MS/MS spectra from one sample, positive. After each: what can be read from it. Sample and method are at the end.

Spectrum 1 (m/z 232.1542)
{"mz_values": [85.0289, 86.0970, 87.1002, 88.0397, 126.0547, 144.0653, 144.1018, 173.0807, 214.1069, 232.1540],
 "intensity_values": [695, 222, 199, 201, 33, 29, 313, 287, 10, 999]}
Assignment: Lipid: CAR 4:0 (C11H21NO4, [M+H]+). Eluted at 86 s.
Fragment ions: 232.1540 = C11H22NO4+ precursor; 173.0807 = C8H13O4+ (C3H9N lost); 144.1018 = C7H14NO2+ (C4H8O2 lost); 144.0653 = C6H10NO3+ (C5H12O lost); 126.0547 = C6H8NO2+ (C5H14O2 lost); 88.0397 = C3H6NO2+ (C8H16O2 lost); 86.0970 = C5H12N+ (C6H10O4 lost); 85.0289 = C4H5O2+ (C7H17NO2 lost)

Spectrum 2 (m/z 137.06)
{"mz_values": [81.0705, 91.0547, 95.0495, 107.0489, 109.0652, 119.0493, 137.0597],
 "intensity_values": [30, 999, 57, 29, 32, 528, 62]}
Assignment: [M+H]+, C8H8O2, O=C(O)Cc1ccccc1, Phenylacetic acid [level 2]. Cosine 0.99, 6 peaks. Eluted at 102 s.
Fragment ions: 137.0597 = C8H9O2+ precursor; 119.0493 = C8H7O+ (H2O lost); 109.0652 = C7H9O+ (CO lost); 107.0489 = C7H7O+ (CH2O lost); 95.0495 = C6H7O+ (C2H2O lost); 91.0547 = C7H7+ benzyl/tropylium; 81.0705 = C6H9+ (C2O2 lost)

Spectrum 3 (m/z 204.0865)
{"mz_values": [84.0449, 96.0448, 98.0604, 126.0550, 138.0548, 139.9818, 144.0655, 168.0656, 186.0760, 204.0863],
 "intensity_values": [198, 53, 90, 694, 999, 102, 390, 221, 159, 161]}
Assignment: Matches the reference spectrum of N-acetylglucosamine. Formula C8H15NO6, ion [M+H-H2O]+, structure CC(=O)NC1C(O)OC(CO)C(O)C1O. Ambiguous: N-Acetyl-D-Mannosamine (CC(=O)NC(C=O)C(O)C(O)C(O)CO) fits too. Class: Organic oxygen compounds / Organooxygen compounds. Eluted at 136 s.
Fragment ions: 204.0863 = C8H14NO5+ precursor; 186.0760 = C8H12NO4+ (H2O lost); 168.0656 = C8H10NO3+ (2 H2O lost); 144.0655 = C6H10NO3+ (C2H4O2 lost); 138.0548 = C7H8NO2+ (CH6O3 lost); 126.0550 = C6H8NO2+ (C2H6O3 lost); 98.0604 = C5H8NO+ (C3H6O4 lost); 96.0448 = C5H6NO+ (C3H8O4 lost); 84.0449 = C4H6NO+ (C4H8O4 lost)

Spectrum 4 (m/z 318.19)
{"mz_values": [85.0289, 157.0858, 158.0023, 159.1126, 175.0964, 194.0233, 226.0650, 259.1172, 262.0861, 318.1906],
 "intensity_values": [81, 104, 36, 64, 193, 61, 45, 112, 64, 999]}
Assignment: acylcarnitine; CAR 8:1;O2; C15H27NO6; [M+H]+. Eluted at 169 s.
Fragment ions: 318.1906 = C15H28NO6+ precursor; 259.1172 = C12H19O6+ (C3H9N lost); 175.0964 = C8H15O4+ (C7H13NO2 lost); 157.0858 = C8H13O3+ (C7H15NO3 lost); 85.0289 = C4H5O2+

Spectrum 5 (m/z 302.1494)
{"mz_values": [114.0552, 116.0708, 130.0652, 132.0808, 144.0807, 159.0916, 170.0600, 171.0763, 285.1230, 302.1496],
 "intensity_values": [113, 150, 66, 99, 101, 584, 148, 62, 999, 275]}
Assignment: Neutral formula C16H19N3O3 ([M+H]+); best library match trp-pro, SMILES NC(Cc1c[nH]c2ccccc12)C(=O)N1CCCC1C(=O)O. Class: Organic acids and derivatives / Carboxylic acids and derivatives. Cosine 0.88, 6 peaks. Eluted at 180 s.
Fragment ions: 302.1496 = C16H20N3O3+ precursor; 285.1230 = C16H17N2O3+ (NH3 lost); 170.0600 = C11H8NO+ (C5H12N2O2 lost); 159.0916 = C10H11N2+ tryptophan immonium; 144.0807 = C10H10N+ (C6H10N2O3 lost); 132.0808 = C9H10N+ (C7H10N2O3 lost)

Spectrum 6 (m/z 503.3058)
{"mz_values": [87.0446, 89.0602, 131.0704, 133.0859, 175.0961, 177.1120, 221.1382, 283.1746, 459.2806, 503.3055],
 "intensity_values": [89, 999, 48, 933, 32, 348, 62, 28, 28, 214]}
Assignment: Putatively undecaethylene glycol (C22H46O12, [M+H]+): OCCOCCOCCOCCOCCOCCOCCOCCOCCOCCOCCO. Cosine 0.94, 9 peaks. Eluted at 193 s.
Fragment ions: 503.3055 = C22H47O12+ precursor; 459.2806 = C20H43O11+ (C2H4O lost); 283.1746 = C12H27O7+; 221.1382 = C10H21O5+; 177.1120 = C8H17O4+; 175.0961 = C8H15O4+; 133.0859 = C6H13O3+; 131.0704 = C6H11O3+; 89.0602 = C4H9O2+; 87.0446 = C4H7O2+

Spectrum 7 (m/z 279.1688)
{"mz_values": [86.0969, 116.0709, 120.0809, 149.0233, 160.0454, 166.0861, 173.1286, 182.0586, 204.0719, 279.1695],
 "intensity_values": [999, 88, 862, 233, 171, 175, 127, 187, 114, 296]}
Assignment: Formula C15H22N2O3, ion [M+H]+. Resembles H-Leu-Phe-OH (CC(C)CC(N)C(=O)NC(Cc1ccccc1)C(=O)O) but not peak for peak; possibly an isomer. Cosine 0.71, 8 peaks. Eluted at 193 s.
Fragment ions: 279.1695 = C15H23N2O3+ precursor; 166.0861 = C9H12NO2+ (C6H11NO lost); 149.0233 = C8H5O3+ (C7H18N2 lost); 120.0809 = C8H10N+ (C7H13NO3 lost); 116.0709 = C5H10NO2+ (C10H13NO lost); 86.0969 = C5H12N+ (C10H11NO3 lost)

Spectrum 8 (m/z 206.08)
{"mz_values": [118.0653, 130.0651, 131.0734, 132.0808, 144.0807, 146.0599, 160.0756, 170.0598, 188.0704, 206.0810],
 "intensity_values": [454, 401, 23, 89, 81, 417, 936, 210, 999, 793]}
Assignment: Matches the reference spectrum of Indolelactic acid. Formula C11H11NO3, ion [M+H]+, structure O=C(O)C(O)Cc1c[nH]c2ccccc12. (Organoheterocyclic compounds / Indoles and derivatives). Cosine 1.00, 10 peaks. Eluted at 204 s.
Fragment ions: 206.0810 = C11H12NO3+ precursor; 188.0704 = C11H10NO2+ (H2O lost); 170.0598 = C11H8NO+ (2 H2O lost); 160.0756 = C10H10NO+ (CH2O2 lost); 146.0599 = C9H8NO+ (C2H4O2 lost); 144.0807 = C10H10N+ (CH2O3 lost); 132.0808 = C9H10N+ (C2H2O3 lost); 130.0651 = C9H8N+ indolylmethyl (quinolinium); 118.0653 = C8H8N+ (C3H4O3 lost)

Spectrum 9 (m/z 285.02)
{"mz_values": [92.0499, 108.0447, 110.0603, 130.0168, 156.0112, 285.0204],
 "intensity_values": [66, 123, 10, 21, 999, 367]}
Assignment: C10H9ClN4O2S, seen as [M+H]+. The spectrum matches Sulfachloropyridazine, Nc1ccc(S(=O)(=O)Nc2ccc(Cl)nn2)cc1 (MSI level 2). Class: Benzenoids / Benzene and substituted derivatives. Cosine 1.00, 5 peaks. Eluted at 205 s.
Fragment ions: 285.0204 = C10H10ClN4O2S+ precursor; 156.0112 = C6H6NO2S+ (C4H4ClN3 lost); 130.0168 = C4H5ClN3+ (C6H5NO2S lost); 110.0603 = C6H8NO+ (C4H2ClN3OS lost); 108.0447 = C6H6NO+ (C4H4ClN3OS lost); 92.0499 = C6H6N+ (C4H4ClN3O2S lost)

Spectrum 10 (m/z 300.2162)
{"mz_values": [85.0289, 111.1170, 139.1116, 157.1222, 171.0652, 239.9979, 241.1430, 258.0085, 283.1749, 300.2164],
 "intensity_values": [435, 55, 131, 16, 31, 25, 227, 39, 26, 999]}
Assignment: [M+H]+ of CAR 9:1, C16H29NO4 (rule-based lipid annotation). Eluted at 249 s.
Fragment ions: 300.2164 = C16H30NO4+ precursor; 241.1430 = C13H21O4+ (C3H9N lost); 171.0652 = C8H11O4+ (C8H19N lost); 139.1116 = C9H15O+ (C7H15NO3 lost); 111.1170 = C8H15+ (C8H15NO4 lost); 85.0289 = C4H5O2+

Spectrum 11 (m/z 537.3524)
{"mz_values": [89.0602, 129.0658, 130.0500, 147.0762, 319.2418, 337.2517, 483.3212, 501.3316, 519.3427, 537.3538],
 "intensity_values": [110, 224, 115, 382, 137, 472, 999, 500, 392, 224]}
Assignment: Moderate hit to Gln-CA, CC(CCC(=O)NC(CCC(N)=O)C(=O)O)C1CCC2C3C(O)CC4CC(O)CCC4(C)C3CC(O)C12C; C29H48N2O7 as [M+H]+. The formula is firmer than the structure. Eluted at 276 s.
Fragment ions: 537.3538 = C29H49N2O7+ precursor; 519.3427 = C29H47N2O6+ (H2O lost); 501.3316 = C29H45N2O5+ (2 H2O lost); 483.3212 = C29H43N2O4+ (3 H2O lost); 147.0762 = C5H11N2O3+; 130.0500 = C5H8NO3+; 129.0658 = C5H9N2O2+

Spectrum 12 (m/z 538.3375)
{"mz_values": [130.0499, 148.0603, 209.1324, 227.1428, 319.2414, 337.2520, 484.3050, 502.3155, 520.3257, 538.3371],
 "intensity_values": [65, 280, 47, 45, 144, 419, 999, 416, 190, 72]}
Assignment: C29H47NO8, seen as [M+H]+. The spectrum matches Glu-CA, CC(CCC(=O)NC(CCC(=O)O)C(=O)O)C1CCC2C3C(O)CC4CC(O)CCC4(C)C3CC(O)C12C (MSI level 2). Eluted at 284 s.
Fragment ions: 538.3371 = C29H48NO8+ precursor; 520.3257 = C29H46NO7+ (H2O lost); 502.3155 = C29H44NO6+ (2 H2O lost); 484.3050 = C29H42NO5+ (3 H2O lost); 227.1428 = C16H19O+; 209.1324 = C16H17+; 148.0603 = C5H10NO4+; 130.0499 = C5H8NO3+

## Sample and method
Sample origin: Homo sapiens
MS platform: Q Exactive
Method: Q Exactive
Material: feces
Data set: AMG SeedGrant
